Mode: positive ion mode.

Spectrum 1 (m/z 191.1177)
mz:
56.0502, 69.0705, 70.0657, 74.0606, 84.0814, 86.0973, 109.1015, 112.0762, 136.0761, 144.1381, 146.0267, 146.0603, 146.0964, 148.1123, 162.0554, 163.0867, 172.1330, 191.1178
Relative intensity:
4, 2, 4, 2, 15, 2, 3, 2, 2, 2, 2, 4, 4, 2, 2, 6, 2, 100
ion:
C3H6N+, C5H9+, C4H8N+, C3H8NO+, C5H10N+, C5H12N+, C8H13+, C6H10NO+, C8H10NO+, -, -, C9H8NO+, C10H12N+, C10H14N+, -, C9H11N2O+, -, C11H15N2O+ precursor
Which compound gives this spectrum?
Ion formula C11H15N2O+; adduct and structure open. RT 32 s.

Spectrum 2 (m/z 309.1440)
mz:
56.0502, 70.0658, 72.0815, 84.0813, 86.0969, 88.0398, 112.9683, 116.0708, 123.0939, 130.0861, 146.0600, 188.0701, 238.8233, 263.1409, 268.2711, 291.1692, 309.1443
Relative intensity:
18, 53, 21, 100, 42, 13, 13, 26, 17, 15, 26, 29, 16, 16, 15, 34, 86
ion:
C3H6N+, C4H8N+, C4H10N+, C5H10N+, C5H12N+, C3H6NO2+, -, C5H10NO2+, -, C6H12NO2+, C9H8NO+, C11H10NO2+, -, -, -, -, C15H21N2O5+ precursor
What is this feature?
Tentative composition C15H21N2O5+. RT 44 s.

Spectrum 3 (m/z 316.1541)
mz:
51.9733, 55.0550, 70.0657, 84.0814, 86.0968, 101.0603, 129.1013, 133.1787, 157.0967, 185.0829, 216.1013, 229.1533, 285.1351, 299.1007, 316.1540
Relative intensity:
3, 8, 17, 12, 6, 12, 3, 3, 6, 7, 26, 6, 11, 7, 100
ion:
-, C4H7+, C4H8N+, C5H10N+, C5H12N+, C5H9O2+, -, -, -, C12H11NO+•, C13H14NO2+, -, -, -, C18H22NO4+ precursor
What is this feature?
Ion formula C18H22NO4+; adduct and structure open. RT 69 s.

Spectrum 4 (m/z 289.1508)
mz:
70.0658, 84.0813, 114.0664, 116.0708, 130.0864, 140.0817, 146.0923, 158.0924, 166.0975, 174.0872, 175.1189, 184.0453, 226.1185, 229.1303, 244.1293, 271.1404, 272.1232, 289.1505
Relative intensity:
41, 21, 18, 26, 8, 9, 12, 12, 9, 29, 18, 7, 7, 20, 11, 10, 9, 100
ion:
C4H8N+, C5H10N+, C4H8N3O+, C5H10NO2+, C6H12NO2+, C6H10N3O+, C5H12N3O2+, C6H12N3O2+, C8H12N3O+, C6H12N3O3+, C6H15N4O2+, -, C10H16N3O3+, C9H17N4O3+, C10H18N3O4+, C11H19N4O4+, -, C11H21N4O5+ precursor
Identity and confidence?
Tentative composition C11H21N4O5+. Another ion of the same compound would help confirm this. RT 16 s.

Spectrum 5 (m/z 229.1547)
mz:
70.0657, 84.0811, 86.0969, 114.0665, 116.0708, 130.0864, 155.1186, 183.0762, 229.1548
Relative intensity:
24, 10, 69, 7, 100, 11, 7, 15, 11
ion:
C4H8N+, C5H10N+, C5H12N+, -, C5H10NO2+, C6H12NO2+, C8H15N2O+, -, C11H21N2O3+ precursor
Identity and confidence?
Likely formula C11H20N2O3 ([M+H]+, ion C11H21N2O3+). Class: Carboxylic acids and derivatives. RT 70 s.
Ranked candidates for C11H20N2O3 [M+H]+: 18% H-Ile-Pro-OH, CCC(C)C(N)C(=O)N1CCCC1C(=O)O; 14% Leucylproline, CC(C)CC(N)C(=O)N1CCCC1C(=O)O; 68% something else

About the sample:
Sample origin: Rattus norvegicus
Mass spectrometer: Q Exactive
Method: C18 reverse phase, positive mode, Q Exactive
Treatment: prebiotic diet (GOS and polydextrose)
Latitude and longitude as deposited: 42.06 N, 87.67 W
Strain: Sprague Dawley
Material: feces
Time: time point 1
Extract: methanol-water methanol-water (1:1)
Study: ONR Primary - Stool and Plasma
Repository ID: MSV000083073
